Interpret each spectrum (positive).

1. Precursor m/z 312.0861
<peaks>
add_peak(103.0583, 17.3)
add_peak(120.0861, 36.0)
add_peak(121.1050, 8.9)
add_peak(131.0497, 6.2) C9H7O+ (loss of C8H7NO4)
add_peak(133.1045, 8.6)
add_peak(151.0427, 6.5)
add_peak(159.1144, 8.3)
add_peak(161.1326, 7.3)
add_peak(164.0378, 14.7)
add_peak(165.0221, 55.4)
add_peak(168.0798, 6.8)
add_peak(186.1317, 7.9)
add_peak(187.1475, 6.0)
add_peak(196.0770, 7.6) C13H10NO+ (loss of C4H4O4)
add_peak(211.1207, 7.0)
add_peak(220.0769, 6.1) C15H10NO+ (loss of C2H4O4)
add_peak(248.0703, 17.2) C16H10NO2+ (loss of CH2O2 + H2O)
add_peak(249.0809, 6.6)
add_peak(264.0677, 13.3) C16H10NO3+ (loss of CH4O2)
add_peak(266.0830, 100.0) C16H12NO3+ (loss of CH2O2)
add_peak(267.0887, 24.6)
add_peak(268.0978, 38.1) C16H14NO3+ (loss of CO2)
</peaks>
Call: Likely formula C17H13NO5 ([M+H]+, ion C17H14NO5+). Retention time: 227 s.

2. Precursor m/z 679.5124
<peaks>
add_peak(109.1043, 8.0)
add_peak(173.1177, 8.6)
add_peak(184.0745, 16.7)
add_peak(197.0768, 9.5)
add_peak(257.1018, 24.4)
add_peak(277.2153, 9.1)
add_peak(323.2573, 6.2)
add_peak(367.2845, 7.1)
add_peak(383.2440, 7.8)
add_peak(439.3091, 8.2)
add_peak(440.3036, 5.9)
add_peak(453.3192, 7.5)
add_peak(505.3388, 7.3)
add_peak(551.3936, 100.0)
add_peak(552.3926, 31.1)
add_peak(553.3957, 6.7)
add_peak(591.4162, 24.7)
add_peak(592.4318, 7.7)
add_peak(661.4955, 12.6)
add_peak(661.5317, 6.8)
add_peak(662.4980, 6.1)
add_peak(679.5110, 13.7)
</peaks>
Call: Not annotated. Retention time: 529 s.

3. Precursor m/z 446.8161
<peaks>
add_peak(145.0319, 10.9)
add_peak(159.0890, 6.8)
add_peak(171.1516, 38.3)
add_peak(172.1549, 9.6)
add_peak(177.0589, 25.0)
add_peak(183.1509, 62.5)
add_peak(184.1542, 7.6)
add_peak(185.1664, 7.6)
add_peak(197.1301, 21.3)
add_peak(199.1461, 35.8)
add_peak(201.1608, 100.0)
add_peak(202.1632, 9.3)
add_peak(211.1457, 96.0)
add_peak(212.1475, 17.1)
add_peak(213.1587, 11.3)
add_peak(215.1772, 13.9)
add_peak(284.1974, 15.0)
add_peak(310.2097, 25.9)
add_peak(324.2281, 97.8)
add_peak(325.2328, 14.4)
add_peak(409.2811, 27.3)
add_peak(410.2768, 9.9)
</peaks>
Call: No confident match or formula. Retention time: 256 s.

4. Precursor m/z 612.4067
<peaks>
add_peak(183.1509, 36.6) C10H19N2O+
add_peak(184.1546, 4.2)
add_peak(201.1611, 6.7) C10H21N2O2+
add_peak(211.1449, 85.5) C11H19N2O2+
add_peak(212.1478, 15.4)
add_peak(214.1557, 5.7) C10H20N3O2+
add_peak(215.1403, 6.7) C10H19N2O3+
add_peak(268.2023, 4.6) C14H26N3O2+
add_peak(270.1451, 4.2)
add_peak(296.1968, 100.0)
add_peak(297.1996, 15.1)
add_peak(310.2134, 5.2) C16H28N3O3+
add_peak(324.2278, 24.3)
add_peak(325.2310, 8.7)
add_peak(381.2490, 30.9)
add_peak(382.2509, 8.3)
add_peak(409.2806, 8.8)
add_peak(410.2829, 3.7)
add_peak(493.2902, 4.7) C26H41N2O7+ (loss of C3H13N5)
add_peak(509.3091, 6.5) C24H41N6O6+ (loss of C5H13NO)
add_peak(594.3979, 3.7)
add_peak(612.4099, 9.9) C29H54N7O7+ (precursor)
</peaks>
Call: Ion formula C29H54N7O7+; adduct and structure open. Retention time: 381 s.

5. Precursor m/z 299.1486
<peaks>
add_peak(129.0736, 9.4)
add_peak(131.0895, 23.0)
add_peak(143.0882, 8.7)
add_peak(145.1044, 9.3)
add_peak(147.0837, 15.5)
add_peak(149.0985, 12.6)
add_peak(157.1041, 15.4)
add_peak(159.0822, 13.3) C11H11O+ (loss of C4H12O5)
add_peak(171.1191, 20.2)
add_peak(175.0771, 49.7)
add_peak(177.0922, 14.7) C11H13O2+ (loss of C4H10O4)
add_peak(189.1287, 18.4) C13H17O+ (loss of C2H6O5)
add_peak(199.1129, 33.5) C14H15O+ (loss of CH8O5)
add_peak(203.0711, 69.6) C12H11O3+ (loss of C3H12O3)
add_peak(203.1073, 7.9)
add_peak(204.0749, 11.1)
add_peak(217.1232, 22.6) C14H17O2+ (loss of CH6O4)
add_peak(221.0813, 100.0) C12H13O4+ (loss of C3H10O2)
add_peak(222.0852, 14.4)
add_peak(227.1085, 11.3) C15H15O2+ (loss of H8O4)
add_peak(235.1333, 12.5) C14H19O3+ (loss of CH2O2 + H2O)
add_peak(245.1177, 17.4) C15H17O3+ (loss of 3 H2O)
</peaks>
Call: Level 2: Hydroheptilidic-acid | C15H22O6 | [M+H]+ | CC(C)C1CCC2(O)COC(=O)C2C1C=C(CO)C(=O)O. (Lipids and lipid-like molecules > Prenol lipids). Retention time: 190 s.

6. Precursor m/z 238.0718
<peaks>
add_peak(95.0537, 3.6)
add_peak(110.0755, 3.2)
add_peak(123.0531, 4.1)
add_peak(147.0653, 2.6)
add_peak(149.0220, 11.3)
add_peak(149.0470, 3.0)
add_peak(150.0319, 3.6)
add_peak(151.0397, 6.9) C8H7O3+ (loss of C3H5NO2)
add_peak(152.0474, 2.8)
add_peak(159.1161, 2.5)
add_peak(161.0969, 3.1)
add_peak(163.0412, 3.6)
add_peak(164.0355, 6.7) C8H6NO3+ (loss of C3H6O2)
add_peak(165.0535, 7.1)
add_peak(168.9737, 2.5)
add_peak(175.0434, 2.9)
add_peak(177.0431, 4.2)
add_peak(192.0141, 2.6)
add_peak(192.0678, 100.0) C10H10NO3+ (loss of CH2O2)
add_peak(193.0722, 15.5)
add_peak(201.0069, 2.5)
add_peak(210.9911, 2.9)
</peaks>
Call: Likely formula C11H11NO5 ([M+H]+, ion C11H12NO5+). Likely class: Carboxylic acids and derivatives. Retention time: 139 s.
Structure candidates for C11H11NO5 [M+H]+, most likely first: CC(C(=O)O)N1Cc2c(O)cc(O)cc2C1=O (in silico), p=0.19; something else, p=0.81

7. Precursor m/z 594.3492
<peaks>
add_peak(114.0586, 6.5)
add_peak(147.0476, 10.0)
add_peak(157.0995, 7.6)
add_peak(175.1098, 5.1) C7H15N2O3+
add_peak(177.0533, 5.8)
add_peak(180.1030, 7.2) C10H14NO2+
add_peak(196.1320, 8.6)
add_peak(208.0968, 22.9)
add_peak(269.1494, 4.4)
add_peak(271.1290, 9.6)
add_peak(279.1713, 8.3) C15H23N2O3+
add_peak(287.0536, 17.7)
add_peak(342.2004, 4.4) C11H28N5O7+
add_peak(354.2018, 30.6)
add_peak(355.2098, 6.1)
add_peak(368.2168, 4.3) C13H30N5O7+
add_peak(453.2680, 100.0)
add_peak(454.2730, 31.8)
add_peak(481.2676, 19.3) C23H37N4O7+ (loss of C6H11NO)
add_peak(482.2715, 5.1)
add_peak(566.3516, 11.3)
add_peak(594.3473, 20.5) C29H48N5O8+ (precursor)
</peaks>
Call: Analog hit: Destruxin E2 | CC(C)C1NC(=O)C2CCCN2C(=O)C(CC2CO2)OC(=O)CCNC(=O)C(C)N(C)C(=O)C(C(C)C)N(C)C1=O | [M+H]+ | delta +14.0157 | +CH2. (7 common, 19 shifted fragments) Ion C29H48N5O8+, neutral C29H47N5O8. Probably one more CH2 (methylated form or homolog); the site is not known. Treat the relationship as a lead only. Retention time: 258 s.

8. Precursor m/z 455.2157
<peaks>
add_peak(107.0930, 1.1)
add_peak(114.1323, 1.2)
add_peak(117.0381, 5.3)
add_peak(145.0314, 28.9)
add_peak(146.0348, 3.4)
add_peak(146.1218, 1.1)
add_peak(147.0437, 1.2)
add_peak(149.0646, 4.0)
add_peak(159.1179, 1.8)
add_peak(177.0567, 100.0) C10H9O3+
add_peak(178.0588, 12.1)
add_peak(179.0605, 1.6)
add_peak(202.1129, 1.7)
add_peak(279.1706, 8.5) C15H23N2O3+ (loss of C10H8O3)
add_peak(280.1724, 2.6)
</peaks>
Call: Likely formula C25H30N2O6 ([M+H]+, ion C25H31N2O6+). Likely class: Cinnamic acids and derivatives. Retention time: 234 s.
Structure candidates for C25H30N2O6 [M+H]+, most likely first: COc1cc(C=CC(=O)NCCCCCNC(=O)C=Cc2ccc(O)c(OC)c2)ccc1O (in silico), p=0.21; something else, p=0.79

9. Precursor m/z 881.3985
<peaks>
add_peak(115.0557, 1.3)
add_peak(145.0314, 2.8)
add_peak(177.0570, 100.0) C13H7N+•
add_peak(178.0619, 8.1)
add_peak(208.0590, 1.2)
add_peak(217.1338, 1.5)
add_peak(247.1443, 2.4)
add_peak(248.1237, 3.2)
add_peak(265.1062, 1.8)
add_peak(265.1541, 60.4)
add_peak(266.1566, 10.8)
add_peak(291.1265, 6.0) C17H15N4O+
add_peak(441.1446, 1.2)
add_peak(441.2001, 23.8)
add_peak(442.2020, 5.4)
add_peak(443.2108, 2.3)
add_peak(463.1834, 6.9)
add_peak(464.1837, 2.1)
add_peak(519.1671, 1.2)
add_peak(531.1013, 1.3)
add_peak(618.3165, 1.3)
add_peak(644.0129, 1.3)
</peaks>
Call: Ion formula C48H57N4O12+; adduct and structure open. Likely class: Cinnamic acids and derivatives. Retention time: 230 s.
Structure candidates for C24H28N2O6 [2M+H]+, most likely first: Diferuloyl putrescine, COc1cc(C=CC(=O)NCCCCNC(=O)C=Cc2ccc(O)c(OC)c2)ccc1O, p=0.30; something else, p=0.70

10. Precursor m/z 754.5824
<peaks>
add_peak(184.0737, 6.4)
add_peak(259.2419, 17.4) C19H31+
add_peak(263.2356, 5.1)
add_peak(276.2682, 100.0) C19H34N+
add_peak(277.2712, 24.6)
add_peak(280.2634, 56.6) C18H34NO+
add_peak(281.2656, 12.1)
add_peak(294.2800, 13.5) C19H36NO+
add_peak(346.3119, 6.0) C23H40NO+
add_peak(358.3067, 6.9)
add_peak(376.3213, 19.7) C24H42NO2+
add_peak(377.3211, 6.0) C28H41+
add_peak(394.3319, 11.6) C24H44NO3+
add_peak(510.4988, 10.8)
add_peak(526.4980, 13.6)
add_peak(538.4961, 28.2)
add_peak(539.5045, 10.5) C34H67O4+
add_peak(556.5061, 23.8)
add_peak(557.5093, 9.6)
add_peak(558.5296, 6.1) C37H68NO2+ (loss of C6H12O7)
add_peak(574.5196, 8.4)
add_peak(575.5228, 5.5) C41H67O+ (loss of C2H13NO8)
</peaks>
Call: Likely formula C43H79NO9 ([M+H]+, ion C43H80NO9+). Retention time: 544 s.

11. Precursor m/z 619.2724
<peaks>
add_peak(259.1307, 1.1)
add_peak(303.1193, 1.0)
add_peak(318.1223, 2.0)
add_peak(321.1300, 100.0) C24H17O+
add_peak(322.1340, 16.7)
add_peak(323.1371, 2.6)
add_peak(331.9532, 1.0)
add_peak(393.9690, 2.5)
add_peak(413.9777, 1.5)
add_peak(415.9713, 1.7)
add_peak(455.9858, 2.1)
add_peak(475.9932, 2.6)
add_peak(477.9886, 4.5)
add_peak(540.0058, 10.8)
add_peak(558.0169, 3.4)
</peaks>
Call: Ion formula C30H44NaO12+; adduct and structure open. Retention time: 190 s.

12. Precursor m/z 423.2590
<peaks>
add_peak(116.0753, 4.3)
add_peak(120.0834, 4.2)
add_peak(126.0607, 21.1)
add_peak(128.1115, 4.6)
add_peak(155.0912, 4.3)
add_peak(167.1169, 8.7)
add_peak(171.1208, 8.0)
add_peak(183.1526, 25.4)
add_peak(192.0631, 5.9) C5H10N3O5+
add_peak(195.1166, 10.5) C15H15+
add_peak(196.1085, 4.4) C9H14N3O2+
add_peak(211.1457, 21.6) C11H19N2O2+
add_peak(213.0930, 6.0) C14H13O2+
add_peak(213.1250, 100.0) C10H17N2O3+
add_peak(214.1251, 6.1) C14H16NO+
add_peak(215.1384, 4.3)
add_peak(217.1207, 4.8) C9H17N2O4+
add_peak(268.0862, 4.4)
add_peak(308.9477, 5.7)
add_peak(310.1814, 29.7) C20H24NO2+ (loss of CH11N3O3)
add_peak(343.2594, 4.6)
add_peak(357.2754, 4.8)
</peaks>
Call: Likely formula C21H34N4O5 ([M+H]+, ion C21H35N4O5+). Likely class: Polypeptides. Retention time: 135 s.
Structure candidates for C21H34N4O5 [M+H]+, most likely first: CC(C)CC(N)C(=O)N1CCCC1C(=O)N1CCCC1C(=O)N1CCCC1C(=O)O (in silico), p=0.10; CCC(C)C(N)C(=O)N1CCCC1C(=O)N1CCCC1C(=O)N1CCCC1C(=O)O (in silico), p=0.09; something else, p=0.81

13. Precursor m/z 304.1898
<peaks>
add_peak(109.1023, 1.6)
add_peak(117.0751, 1.5)
add_peak(155.0871, 1.6)
add_peak(159.0852, 6.1)
add_peak(161.1403, 1.5)
add_peak(173.0986, 3.1)
add_peak(182.1119, 1.6)
add_peak(183.1199, 2.0)
add_peak(184.1135, 4.2) C13H14N+ (loss of C5H12O3)
add_peak(185.1196, 3.6)
add_peak(189.1292, 1.8)
add_peak(197.0965, 1.8)
add_peak(202.1077, 3.3)
add_peak(215.1085, 2.7)
add_peak(217.0523, 1.8)
add_peak(240.1813, 1.7)
add_peak(243.1064, 1.5)
add_peak(271.1581, 4.4)
add_peak(286.1801, 100.0) C18H24NO2+ (loss of H2O)
add_peak(287.1823, 20.2)
add_peak(288.1903, 1.9)
add_peak(304.1900, 19.3) C18H26NO3+ (precursor)
</peaks>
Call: Ion formula C18H26NO3+; adduct and structure open. Retention time: 195 s.

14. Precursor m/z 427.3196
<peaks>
add_peak(107.0907, 42.4)
add_peak(135.1197, 43.9)
add_peak(143.0878, 29.8)
add_peak(145.1019, 37.3) C11H13+
add_peak(157.1022, 31.3) C12H13+
add_peak(173.0971, 66.1) C12H13O+
add_peak(183.1171, 44.6) C14H15+
add_peak(185.1358, 31.4)
add_peak(191.1074, 100.0) C12H15O2+
add_peak(199.1494, 56.9) C15H19+
add_peak(201.1301, 33.6)
add_peak(205.1235, 50.4) C13H17O2+
add_peak(209.1324, 44.5) C16H17+
add_peak(213.1278, 35.5) C15H17O+
add_peak(223.1446, 35.8)
add_peak(265.1599, 36.1)
add_peak(267.1740, 88.0) C19H23O+ (loss of C9H20O2)
add_peak(283.1701, 33.9) C19H23O2+ (loss of C9H20O)
add_peak(363.2652, 33.9)
add_peak(391.3011, 37.9) C28H39O+ (loss of 2 H2O)
add_peak(409.3126, 43.3) C28H41O2+ (loss of H2O)
add_peak(410.4293, 31.6)
</peaks>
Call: Ion formula C28H43O3+; adduct and structure open. Likely class: Steroids and steroid derivatives. Retention time: 426 s.

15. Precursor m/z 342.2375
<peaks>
add_peak(116.0719, 9.2) C5H10NO2+
add_peak(123.1241, 5.8)
add_peak(145.1025, 6.4) C11H13+ (loss of C6H19N3O4)
add_peak(156.0957, 5.3)
add_peak(168.0668, 4.0) C8H10NO3+ (loss of C9H22N2O)
add_peak(169.0981, 5.6) C8H13N2O2+ (loss of C9H19NO2)
add_peak(169.1324, 7.6)
add_peak(173.1355, 5.9)
add_peak(177.1246, 4.1) C7H17N2O3+ (loss of C10H15NO)
add_peak(183.1512, 26.4) C10H19N2O+ (loss of C7H13NO3)
add_peak(185.0737, 9.1)
add_peak(185.0983, 6.1) C13H13O+ (loss of C4H19N3O3)
add_peak(185.1658, 34.5) C10H21N2O+ (loss of C7H11NO3)
add_peak(199.1438, 5.4) C10H19N2O2+ (loss of C7H13NO2)
add_peak(200.1322, 4.3)
add_peak(203.1476, 4.6)
add_peak(208.0912, 4.3)
add_peak(211.1470, 14.4)
add_peak(223.0669, 4.7)
add_peak(229.1552, 100.0) C11H21N2O3+ (loss of C6H11NO)
add_peak(230.1647, 17.5)
add_peak(245.1861, 7.9) C12H25N2O3+ (loss of C5H7NO)
</peaks>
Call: Likely formula C17H31N3O4 ([M+H]+, ion C17H32N3O4+). Retention time: 180 s.
Structure candidates for C17H31N3O4 [M+H]+, most likely first: diprotin A, CCC(C)C(N)C(=O)N1CCCC1C(=O)NC(C(=O)O)C(C)CC, p=0.22; something else, p=0.78

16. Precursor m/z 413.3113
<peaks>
add_peak(118.1248, 8.5)
add_peak(128.1124, 2.9)
add_peak(171.1286, 2.9)
add_peak(171.1514, 5.9)
add_peak(178.0495, 8.3)
add_peak(179.0563, 2.7)
add_peak(188.0747, 2.8)
add_peak(192.0611, 3.6)
add_peak(197.1666, 5.5) C11H21N2O+
add_peak(199.1453, 4.4) C10H19N2O2+
add_peak(202.1119, 2.9)
add_peak(215.1765, 100.0) C11H23N2O2+ (loss of C10H18N2O2)
add_peak(216.1805, 16.7)
add_peak(220.0910, 3.0)
add_peak(221.0808, 2.7)
add_peak(234.1139, 19.4)
add_peak(235.1183, 5.9)
add_peak(245.1514, 2.8)
add_peak(280.1165, 3.4)
add_peak(302.1556, 3.4)
add_peak(411.1992, 4.2)
add_peak(411.2297, 7.5)
</peaks>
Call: Likely formula C21H40N4O4 ([M+H]+, ion C21H41N4O4+). Retention time: 200 s.

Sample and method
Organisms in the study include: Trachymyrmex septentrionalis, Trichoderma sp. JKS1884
Instrument: maXis
Study design: Fungus gardens of the fungus-growing ant Trachymyrmex septentrionalis were treated with Trichoderma sp. JKS1884 or PBS control or left untreated (dry), with or without ants. Fungus garden and ant extracts were sampled at day 0, 2 and 4 to follow metabolite changes during colonization.
Extract: dichloromethane:methanol 2:1
Treatment: Trichoderma sp. JKS1884
Material: fungus garden
Time: day 4
Title: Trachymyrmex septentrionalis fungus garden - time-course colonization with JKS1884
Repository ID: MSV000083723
